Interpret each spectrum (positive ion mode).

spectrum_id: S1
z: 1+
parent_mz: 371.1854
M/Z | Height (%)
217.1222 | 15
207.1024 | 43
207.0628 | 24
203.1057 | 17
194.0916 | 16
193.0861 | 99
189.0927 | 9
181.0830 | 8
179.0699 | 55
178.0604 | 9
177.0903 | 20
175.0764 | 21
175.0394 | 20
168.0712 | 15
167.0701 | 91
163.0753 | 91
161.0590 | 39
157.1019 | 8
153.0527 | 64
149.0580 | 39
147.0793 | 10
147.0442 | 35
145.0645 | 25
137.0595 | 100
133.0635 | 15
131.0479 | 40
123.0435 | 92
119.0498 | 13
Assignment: Composition C22H27O5+; not identified further. May be an in-source fragment. Confidence 1.00. Eluted at 275 s.
Annotated peaks: 119.0498 C8H7O+; 123.0435 C7H7O2+; 145.0645 C10H9O+; 147.0442 C9H7O2+; 157.1019 C12H13+; 161.0590 C10H9O2+; 163.0753 C10H11O2+; 167.0701 C9H11O3+; 175.0394 C10H7O3+; 177.0903 C11H13O2+; 179.0699 C10H11O3+; 193.0861 C11H13O3+; 203.1057 C13H15O2+; 207.1024 C12H15O3+; 217.1222 C14H17O2+

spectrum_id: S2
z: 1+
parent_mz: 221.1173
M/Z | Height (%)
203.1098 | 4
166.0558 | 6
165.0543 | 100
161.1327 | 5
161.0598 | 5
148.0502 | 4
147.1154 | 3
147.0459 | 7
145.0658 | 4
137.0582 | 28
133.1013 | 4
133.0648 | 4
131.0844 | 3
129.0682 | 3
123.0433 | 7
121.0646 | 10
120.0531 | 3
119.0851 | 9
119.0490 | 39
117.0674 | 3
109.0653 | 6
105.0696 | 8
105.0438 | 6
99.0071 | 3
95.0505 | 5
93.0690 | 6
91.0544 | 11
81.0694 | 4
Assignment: Composition C13H17O3+; not identified further. Confidence 1.00. Eluted at 314 s.
Annotated peaks: 91.0544 C7H7+; 93.0690 C7H9+; 105.0696 C8H9+; 109.0653 C7H9O+; 119.0490 C8H7O+; 119.0851 C9H11+; 121.0646 C8H9O+; 123.0433 C7H7O2+ (loss of C6H10O); 133.0648 C9H9O+ (loss of C4H8O2); 161.0598 C10H9O2+ (loss of C3H8O); 165.0543 C9H9O3+ (loss of C4H8)

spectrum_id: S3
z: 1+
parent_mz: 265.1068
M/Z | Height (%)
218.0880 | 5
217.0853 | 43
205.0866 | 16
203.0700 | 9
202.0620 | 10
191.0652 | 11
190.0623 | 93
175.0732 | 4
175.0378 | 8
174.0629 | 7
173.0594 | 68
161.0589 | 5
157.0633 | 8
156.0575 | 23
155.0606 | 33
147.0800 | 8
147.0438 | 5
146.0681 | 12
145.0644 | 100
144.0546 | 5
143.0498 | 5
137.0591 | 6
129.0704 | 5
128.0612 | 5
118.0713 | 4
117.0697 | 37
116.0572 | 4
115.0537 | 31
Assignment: Composition C14H17O5+; not identified further. Confidence 0.97. Eluted at 277 s.
Annotated peaks: 115.0537 C9H7+; 117.0697 C9H9+; 129.0704 C10H9+; 143.0498 C10H7O+; 145.0644 C10H9O+; 147.0438 C9H7O2+; 147.0800 C10H11O+; 156.0575 C11H8O+•; 161.0589 C10H9O2+; 173.0594 C11H9O2+ (loss of C3H8O3); 190.0623 C11H10O3+•; 202.0620 C12H10O3+•; 203.0700 C12H11O3+ (loss of C2H6O2); 205.0866 C12H13O3+ (loss of C2H4O2); 217.0853 C13H13O3+ (loss of CH4O2)
Structure candidates, most likely first: COC(=O)C=CC=Cc1cc(OC)c(O)c(OC)c1 as [M+H]+, p=0.06; COc1cc(C2OCC3C(O)OCC23)cc(OC)c1O as [M+H-H2O]+, p=0.05; none of these, p=0.89

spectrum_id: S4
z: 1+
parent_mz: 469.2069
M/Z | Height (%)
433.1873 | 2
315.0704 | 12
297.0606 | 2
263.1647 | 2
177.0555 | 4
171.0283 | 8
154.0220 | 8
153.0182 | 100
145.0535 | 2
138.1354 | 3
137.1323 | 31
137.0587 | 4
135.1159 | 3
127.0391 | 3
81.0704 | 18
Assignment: C23H33O10+; most likely C23H32O10 as [M+H]+. No structure assigned. Confidence 0.82. Eluted at 286 s.
Annotated peaks: 81.0704 C6H9+; 137.1323 C10H17+; 153.0182 C7H5O4+; 171.0283 C7H7O5+; 315.0704 C13H15O9+
Structure candidates for C23H32O10 [M+H]+, most likely first: CC1=CCC(C(C)(C)OC2OC(COC(=O)c3cc(O)c(O)c(O)c3)C(O)C(O)C2O)CC1, p=0.35; CC1(C)C2CCC1(C)C(OC1OC(COC(=O)c3cc(O)c(O)c(O)c3)C(O)C(O)C1O)C2 (in silico), p=0.10; none of these, p=0.55

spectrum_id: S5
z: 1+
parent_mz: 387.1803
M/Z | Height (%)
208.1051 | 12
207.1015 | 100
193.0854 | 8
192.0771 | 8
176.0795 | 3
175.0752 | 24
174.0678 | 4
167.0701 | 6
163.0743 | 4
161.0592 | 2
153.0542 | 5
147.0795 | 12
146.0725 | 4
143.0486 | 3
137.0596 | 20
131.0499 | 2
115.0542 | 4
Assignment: Composition C22H27O6+; not identified further. Confidence 1.00. Eluted at 285 s.
Annotated peaks: 147.0795 C10H11O+; 153.0542 C8H9O3+; 167.0701 C9H11O3+; 175.0752 C11H11O2+; 193.0854 C11H13O3+; 207.1015 C12H15O3+

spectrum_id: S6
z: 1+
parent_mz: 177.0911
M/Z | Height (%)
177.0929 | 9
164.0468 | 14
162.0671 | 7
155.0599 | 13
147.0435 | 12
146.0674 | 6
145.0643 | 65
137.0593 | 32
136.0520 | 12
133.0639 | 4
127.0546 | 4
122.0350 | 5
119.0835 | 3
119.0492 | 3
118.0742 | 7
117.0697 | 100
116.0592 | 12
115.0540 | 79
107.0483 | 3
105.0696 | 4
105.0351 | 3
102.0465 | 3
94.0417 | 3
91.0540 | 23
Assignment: Composition C11H13O2+; not identified further. Confidence 1.00. Eluted at 287 s.
Annotated peaks: 91.0540 C7H7+ (loss of C4H6O2); 105.0696 C8H9+ (loss of C3H4O2); 115.0540 C9H7+ (loss of C2H6O2); 117.0697 C9H9+ (loss of C2H4O2); 133.0639 C9H9O+ (loss of C2H4O); 136.0520 C8H8O2+•; 145.0643 C10H9O+ (loss of CH4O); 147.0435 C9H7O2+ (loss of C2H6); 177.0929 C11H13O2+ precursor

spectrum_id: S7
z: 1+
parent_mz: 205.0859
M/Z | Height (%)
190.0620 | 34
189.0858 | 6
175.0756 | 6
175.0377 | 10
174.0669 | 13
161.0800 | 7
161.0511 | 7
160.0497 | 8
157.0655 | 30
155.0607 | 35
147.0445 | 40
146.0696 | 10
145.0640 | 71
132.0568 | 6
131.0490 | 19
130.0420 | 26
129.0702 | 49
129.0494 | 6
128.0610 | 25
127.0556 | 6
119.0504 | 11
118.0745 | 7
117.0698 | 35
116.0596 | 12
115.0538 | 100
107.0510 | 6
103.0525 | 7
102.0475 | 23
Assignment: Composition C12H13O3+; not identified further. Confidence 1.00. Eluted at 277 s.
Annotated peaks: 115.0538 C9H7+ (loss of C3H6O3); 117.0698 C9H9+ (loss of C3H4O3); 128.0610 C10H8+•; 129.0702 C10H9+ (loss of C2H4O3); 130.0420 C9H6O+•; 131.0490 C9H7O+ (loss of C3H6O2); 145.0640 C10H9O+ (loss of C2H4O2); 147.0445 C9H7O2+ (loss of C3H6O); 157.0655 C11H9O+ (loss of CH4O2); 174.0669 C11H10O2+•; 175.0756 C11H11O2+ (loss of CH2O); 190.0620 C11H10O3+•

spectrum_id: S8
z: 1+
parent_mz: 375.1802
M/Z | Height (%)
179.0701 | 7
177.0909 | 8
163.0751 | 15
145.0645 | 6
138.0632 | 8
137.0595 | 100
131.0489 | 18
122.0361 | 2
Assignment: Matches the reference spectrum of Hexahydrocurcumin. Formula C21H26O6, ion [M+H]+, structure COc1cc(CCC(=O)CC(O)CCc2ccc(O)c(OC)c2)ccc1O. Class: Phenylpropanoids and polyketides / Diarylheptanoids. Eluted at 289 s.
Annotated peaks: 131.0489 C9H7O+; 145.0645 C10H9O+; 163.0751 C10H11O2+; 177.0909 C11H13O2+; 179.0701 C10H11O3+

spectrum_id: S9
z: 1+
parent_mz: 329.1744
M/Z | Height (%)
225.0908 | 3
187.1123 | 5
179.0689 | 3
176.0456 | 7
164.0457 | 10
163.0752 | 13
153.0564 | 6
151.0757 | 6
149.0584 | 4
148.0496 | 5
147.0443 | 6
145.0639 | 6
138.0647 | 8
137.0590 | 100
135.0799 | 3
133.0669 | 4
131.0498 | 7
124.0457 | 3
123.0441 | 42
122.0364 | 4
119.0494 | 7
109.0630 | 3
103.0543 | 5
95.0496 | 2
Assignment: Composition C20H25O4+; not identified further. Confidence 1.00. Eluted at 303 s.
Annotated peaks: 103.0543 C8H7+; 119.0494 C8H7O+; 123.0441 C7H7O2+; 131.0498 C9H7O+; 145.0639 C10H9O+; 147.0443 C9H7O2+; 151.0757 C9H11O2+; 163.0752 C10H11O2+; 187.1123 C13H15O+

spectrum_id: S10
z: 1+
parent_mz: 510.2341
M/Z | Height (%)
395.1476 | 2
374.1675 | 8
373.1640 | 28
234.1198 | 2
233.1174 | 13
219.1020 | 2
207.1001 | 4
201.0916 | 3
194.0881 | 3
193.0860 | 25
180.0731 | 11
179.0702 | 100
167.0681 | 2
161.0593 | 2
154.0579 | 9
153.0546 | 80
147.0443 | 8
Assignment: C25H36NO10+; most likely C25H32O10 as [M+NH4]+. No structure assigned. Class: Diarylheptanoids. Confidence 1.00. Eluted at 306 s.
Annotated peaks: 147.0443 C9H7O2+; 153.0546 C8H9O3+; 179.0702 C10H11O3+; 193.0860 C11H13O3+; 233.1174 C14H17O3+; 373.1640 C21H25O6+
Structure candidates for C25H32O10 [M+NH4]+, most likely first: COc1cc(CCC(CC(CCc2cc(O)c(O)c(OC)c2)OC(C)=O)OC(C)=O)cc(O)c1O (in silico), p=0.07; COc1cc(CCC(CC(CCc2ccc(O)c(OC)c2O)OC(C)=O)OC(C)=O)cc(O)c1O, p=0.06; none of these, p=0.87

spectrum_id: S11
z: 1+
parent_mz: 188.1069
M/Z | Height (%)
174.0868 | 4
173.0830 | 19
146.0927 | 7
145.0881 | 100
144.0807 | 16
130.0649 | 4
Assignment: C12H14NO+; most likely C12H13NO as [M+H]+. No structure assigned. Confidence 0.96. Eluted at 269 s.
Annotated peaks: 130.0649 C9H8N+ (loss of C3H6O); 144.0807 C10H10N+ (loss of C2H4O); 145.0881 C10H11N+•; 173.0830 C11H11NO+•

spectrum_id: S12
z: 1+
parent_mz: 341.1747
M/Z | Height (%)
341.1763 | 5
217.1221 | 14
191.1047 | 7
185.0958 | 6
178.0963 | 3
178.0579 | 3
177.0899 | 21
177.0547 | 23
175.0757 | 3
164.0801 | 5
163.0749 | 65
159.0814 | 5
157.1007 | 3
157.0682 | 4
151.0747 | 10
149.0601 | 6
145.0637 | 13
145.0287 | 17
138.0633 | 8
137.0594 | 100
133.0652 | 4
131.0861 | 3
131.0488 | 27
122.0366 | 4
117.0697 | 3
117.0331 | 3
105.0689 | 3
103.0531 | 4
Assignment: Composition C21H25O4+; not identified further. Confidence 1.00. Eluted at 275 s.
Annotated peaks: 131.0488 C9H7O+; 145.0287 C9H5O2+; 145.0637 C10H9O+; 149.0601 C9H9O2+; 151.0747 C9H11O2+; 163.0749 C10H11O2+; 177.0547 C10H9O3+; 177.0899 C11H13O2+; 185.0958 C13H13O+; 217.1221 C14H17O2+; 341.1763 C21H25O4+ precursor
Structure candidates, most likely first: COc1cc(CCC=CC(O)CCc2ccc(O)c(OC)c2)ccc1O as [M+H-H2O]+, p=0.13; Octahydrocurcumin, COc1cc(CCC(O)CC(O)CCc2ccc(O)c(OC)c2)ccc1O as [M+H-2H2O]+, p=0.08; COc1cc(C=CCCCC=Cc2ccc(O)c(OC)c2)ccc1O as [M+H]+, p=0.03; none of these, p=0.76

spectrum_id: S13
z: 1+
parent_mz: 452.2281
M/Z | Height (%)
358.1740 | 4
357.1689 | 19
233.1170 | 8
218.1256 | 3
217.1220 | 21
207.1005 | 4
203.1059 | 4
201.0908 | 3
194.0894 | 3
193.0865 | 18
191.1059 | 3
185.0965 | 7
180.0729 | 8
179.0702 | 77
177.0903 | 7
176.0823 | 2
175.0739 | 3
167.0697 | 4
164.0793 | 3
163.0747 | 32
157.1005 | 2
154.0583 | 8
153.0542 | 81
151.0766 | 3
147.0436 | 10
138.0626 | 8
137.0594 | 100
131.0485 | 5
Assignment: C23H34NO8+; most likely C23H30O8 as [M+NH4]+. No structure assigned. Class: Diarylheptanoids. Confidence 1.00. Eluted at 297 s.
Annotated peaks: 131.0485 C9H7O+; 147.0436 C9H7O2+; 153.0542 C8H9O3+; 163.0747 C10H11O2+; 177.0903 C11H13O2+; 179.0702 C10H11O3+; 185.0965 C13H13O+; 193.0865 C11H13O3+; 217.1220 C14H17O2+; 233.1170 C14H17O3+; 357.1689 C21H25O5+ (loss of C2H9NO3)

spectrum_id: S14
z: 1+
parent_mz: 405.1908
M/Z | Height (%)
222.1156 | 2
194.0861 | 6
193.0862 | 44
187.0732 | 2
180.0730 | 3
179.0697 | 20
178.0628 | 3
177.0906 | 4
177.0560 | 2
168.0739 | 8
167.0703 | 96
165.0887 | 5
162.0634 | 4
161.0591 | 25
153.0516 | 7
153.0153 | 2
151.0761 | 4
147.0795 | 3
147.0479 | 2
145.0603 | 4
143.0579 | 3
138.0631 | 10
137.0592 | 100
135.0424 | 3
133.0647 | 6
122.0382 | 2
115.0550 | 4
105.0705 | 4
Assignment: C22H29O7+; most likely C22H28O7 as [M+H]+. No structure assigned. Class: Diarylheptanoids. Confidence 0.99. Eluted at 286 s.
Annotated peaks: 133.0647 C9H9O+; 151.0761 C9H11O2+; 161.0591 C10H9O2+; 167.0703 C9H11O3+; 177.0906 C11H13O2+; 179.0697 C10H11O3+; 193.0862 C11H13O3+
Structure candidates for C22H28O7 [M+H]+, most likely first: COc1cc(CCC(=O)CC(O)CCc2cc(OC)c(O)c(OC)c2)ccc1O, p=0.47; none of these, p=0.53

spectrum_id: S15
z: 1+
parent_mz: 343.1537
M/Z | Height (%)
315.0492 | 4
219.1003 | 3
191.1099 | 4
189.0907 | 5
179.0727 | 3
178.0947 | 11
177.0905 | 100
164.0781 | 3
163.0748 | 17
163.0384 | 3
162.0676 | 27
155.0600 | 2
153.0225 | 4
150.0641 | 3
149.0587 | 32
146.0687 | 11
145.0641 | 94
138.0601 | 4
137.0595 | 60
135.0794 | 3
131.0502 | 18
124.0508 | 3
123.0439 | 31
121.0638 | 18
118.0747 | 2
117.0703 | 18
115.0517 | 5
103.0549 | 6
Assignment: Composition C20H23O5+; not identified further. Class: Diarylheptanoids. Confidence 1.00. Eluted at 264 s.
Annotated peaks: 103.0549 C8H7+; 117.0703 C9H9+; 121.0638 C8H9O+; 123.0439 C7H7O2+; 145.0641 C10H9O+; 149.0587 C9H9O2+; 162.0676 C10H10O2+•; 163.0748 C10H11O2+; 177.0905 C11H13O2+; 189.0907 C12H13O2+

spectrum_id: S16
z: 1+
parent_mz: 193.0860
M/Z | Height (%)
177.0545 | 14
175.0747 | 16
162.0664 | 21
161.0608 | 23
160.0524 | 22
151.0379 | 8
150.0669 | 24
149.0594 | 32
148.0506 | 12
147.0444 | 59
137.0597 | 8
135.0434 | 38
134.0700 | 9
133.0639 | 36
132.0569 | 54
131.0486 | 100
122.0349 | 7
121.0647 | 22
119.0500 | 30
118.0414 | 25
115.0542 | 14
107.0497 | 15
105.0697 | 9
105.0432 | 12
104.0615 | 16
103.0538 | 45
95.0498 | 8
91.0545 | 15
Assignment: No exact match. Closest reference: 3,4,5-trimethoxycinnamic aldehyde, COc1cc(C=CC=O)cc(OC)c1OC ([M+H]+ 223.0965), shifted by -30.0106 (-CH2O). Formula C11H12O3, [M+H]+. The scaffold is a hypothesis. Eluted at 270 s.
Annotated peaks: 91.0545 C7H7+; 103.0538 C8H7+ (loss of C3H6O3); 104.0615 C8H8+•; 105.0697 C8H9+ (loss of C3H4O3); 107.0497 C7H7O+ (loss of C4H6O2); 115.0542 C9H7+ (loss of C2H6O3); 118.0414 C8H6O+•; 119.0500 C8H7O+ (loss of C3H6O2); 121.0647 C8H9O+ (loss of C3H4O2); 131.0486 C9H7O+ (loss of C2H6O2); 132.0569 C9H8O+•; 133.0639 C9H9O+ (loss of C2H4O2); 135.0434 C8H7O2+ (loss of C3H6O); 147.0444 C9H7O2+ (loss of C2H6O); 149.0594 C9H9O2+ (loss of C2H4O); 160.0524 C10H8O2+•; 175.0747 C11H11O2+ (loss of H2O); 177.0545 C10H9O3+ (loss of CH4)

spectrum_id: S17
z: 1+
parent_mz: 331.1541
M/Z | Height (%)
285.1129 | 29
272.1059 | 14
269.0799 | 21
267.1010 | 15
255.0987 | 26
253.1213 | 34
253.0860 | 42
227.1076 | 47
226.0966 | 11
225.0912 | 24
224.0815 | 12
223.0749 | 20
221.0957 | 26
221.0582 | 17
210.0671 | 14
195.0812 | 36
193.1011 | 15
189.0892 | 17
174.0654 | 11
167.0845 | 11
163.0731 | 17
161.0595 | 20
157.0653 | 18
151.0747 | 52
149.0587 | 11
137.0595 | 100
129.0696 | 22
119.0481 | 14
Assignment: C19H23O5+; most likely C19H22O5 as [M+H]+. No structure assigned. Confidence 0.98. Eluted at 261 s.
Annotated peaks: 119.0481 C8H7O+; 129.0696 C10H9+; 149.0587 C9H9O2+; 151.0747 C9H11O2+; 157.0653 C11H9O+; 161.0595 C10H9O2+; 167.0845 C13H11+; 193.1011 C15H13+; 195.0812 C14H11O+; 210.0671 C14H10O2+•; 221.0957 C16H13O+; 225.0912 C15H13O2+; 253.0860 C16H13O3+ (loss of C3H10O2); 253.1213 C17H17O2+ (loss of C2H6O3); 267.1010 C17H15O3+ (loss of C2H8O2); 269.0799 C16H13O4+ (loss of C3H10O); 285.1129 C17H17O4+ (loss of C2H6O)

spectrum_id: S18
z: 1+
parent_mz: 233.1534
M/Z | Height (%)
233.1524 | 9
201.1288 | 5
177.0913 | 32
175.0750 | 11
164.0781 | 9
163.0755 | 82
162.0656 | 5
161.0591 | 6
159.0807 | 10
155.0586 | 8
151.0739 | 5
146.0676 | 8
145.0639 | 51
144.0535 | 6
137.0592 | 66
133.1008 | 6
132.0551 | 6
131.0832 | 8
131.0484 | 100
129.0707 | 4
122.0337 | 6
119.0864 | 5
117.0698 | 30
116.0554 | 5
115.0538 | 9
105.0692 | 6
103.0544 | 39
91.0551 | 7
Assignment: Composition C15H21O2+; not identified further. Confidence 1.00. Eluted at 282 s.
Annotated peaks: 91.0551 C7H7+; 103.0544 C8H7+; 105.0692 C8H9+; 115.0538 C9H7+; 117.0698 C9H9+; 119.0864 C9H11+; 129.0707 C10H9+; 131.0484 C9H7O+; 133.1008 C10H13+; 145.0639 C10H9O+ (loss of C5H12O); 159.0807 C11H11O+ (loss of C4H10O); 161.0591 C10H9O2+ (loss of C5H12); 163.0755 C10H11O2+ (loss of C5H10); 175.0750 C11H11O2+ (loss of C4H10); 177.0913 C11H13O2+ (loss of C4H8); 233.1524 C15H21O2+ precursor

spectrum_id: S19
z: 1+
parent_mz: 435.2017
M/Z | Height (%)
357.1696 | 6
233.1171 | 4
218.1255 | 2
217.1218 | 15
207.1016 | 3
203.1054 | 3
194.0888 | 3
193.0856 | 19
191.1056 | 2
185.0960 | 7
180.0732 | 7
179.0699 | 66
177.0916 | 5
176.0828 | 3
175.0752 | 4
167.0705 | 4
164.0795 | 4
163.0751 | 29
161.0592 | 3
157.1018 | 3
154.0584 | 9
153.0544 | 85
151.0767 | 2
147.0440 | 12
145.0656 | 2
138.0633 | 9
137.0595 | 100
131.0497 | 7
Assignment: C23H31O8+; most likely C23H30O8 as [M+H]+. No structure assigned. Class: Diarylheptanoids. Confidence 0.99. Eluted at 298 s.
Annotated peaks: 131.0497 C9H7O+; 147.0440 C9H7O2+; 153.0544 C8H9O3+; 163.0751 C10H11O2+; 175.0752 C11H11O2+; 177.0916 C11H13O2+; 179.0699 C10H11O3+; 185.0960 C13H13O+; 193.0856 C11H13O3+; 217.1218 C14H17O2+; 233.1171 C14H17O3+; 357.1696 C21H25O5+ (loss of C2H6O3)

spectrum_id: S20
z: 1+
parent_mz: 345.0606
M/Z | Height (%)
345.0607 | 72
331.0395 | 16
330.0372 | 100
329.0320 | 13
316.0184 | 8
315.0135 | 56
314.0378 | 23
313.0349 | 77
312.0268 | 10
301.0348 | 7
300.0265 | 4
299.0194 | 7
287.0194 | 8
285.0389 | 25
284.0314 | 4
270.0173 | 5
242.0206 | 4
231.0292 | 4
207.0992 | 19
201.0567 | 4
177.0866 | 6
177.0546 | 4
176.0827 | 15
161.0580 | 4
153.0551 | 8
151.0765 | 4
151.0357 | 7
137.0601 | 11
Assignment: Composition C17H13O8+; not identified further. Class: Tannins. Confidence 1.00. Eluted at 315 s.
Annotated peaks: 285.0389 C15H9O6+ (loss of C2H4O2); 301.0348 C15H9O7+ (loss of C2H4O); 313.0349 C16H9O7+ (loss of CH4O); 330.0372 C16H10O8+•; 345.0607 C17H13O8+ precursor

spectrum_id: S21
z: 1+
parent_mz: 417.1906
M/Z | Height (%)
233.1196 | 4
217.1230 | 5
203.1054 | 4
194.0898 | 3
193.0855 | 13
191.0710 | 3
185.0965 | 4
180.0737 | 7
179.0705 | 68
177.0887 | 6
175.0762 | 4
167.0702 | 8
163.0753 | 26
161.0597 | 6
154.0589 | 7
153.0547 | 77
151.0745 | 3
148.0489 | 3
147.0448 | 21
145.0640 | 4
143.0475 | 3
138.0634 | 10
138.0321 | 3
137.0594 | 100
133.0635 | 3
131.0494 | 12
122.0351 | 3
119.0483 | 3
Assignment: Composition C23H29O7+; not identified further. Class: Diarylheptanoids. Confidence 1.00. Eluted at 298 s.
Annotated peaks: 131.0494 C9H7O+; 147.0448 C9H7O2+; 153.0547 C8H9O3+; 161.0597 C10H9O2+; 163.0753 C10H11O2+; 167.0702 C9H11O3+; 175.0762 C11H11O2+; 179.0705 C10H11O3+; 185.0965 C13H13O+; 193.0855 C11H13O3+; 217.1230 C14H17O2+

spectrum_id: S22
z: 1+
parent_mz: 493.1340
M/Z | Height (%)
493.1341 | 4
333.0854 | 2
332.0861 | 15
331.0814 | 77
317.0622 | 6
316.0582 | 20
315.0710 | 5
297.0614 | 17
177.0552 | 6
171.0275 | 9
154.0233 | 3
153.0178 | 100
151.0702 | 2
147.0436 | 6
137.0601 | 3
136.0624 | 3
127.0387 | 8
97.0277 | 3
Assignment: Composition C23H25O12+; not identified further. Confidence 1.00. Eluted at 263 s.
Annotated peaks: 127.0387 C6H7O3+; 147.0436 C9H7O2+; 153.0178 C7H5O4+; 177.0552 C10H9O3+; 315.0710 C13H15O9+; 316.0582 C16H12O7+•; 331.0814 C17H15O7+; 493.1341 C23H25O12+ precursor

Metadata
Source given for the study: food metagenome
Mass spectrometer: maXis
Study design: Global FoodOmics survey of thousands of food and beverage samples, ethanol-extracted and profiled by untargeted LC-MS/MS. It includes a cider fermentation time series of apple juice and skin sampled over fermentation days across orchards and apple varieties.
Material: food
Method: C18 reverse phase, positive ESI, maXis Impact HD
Extract: ethanol-water
Dataset: GFOP - Food - Plate1-26;28
Repository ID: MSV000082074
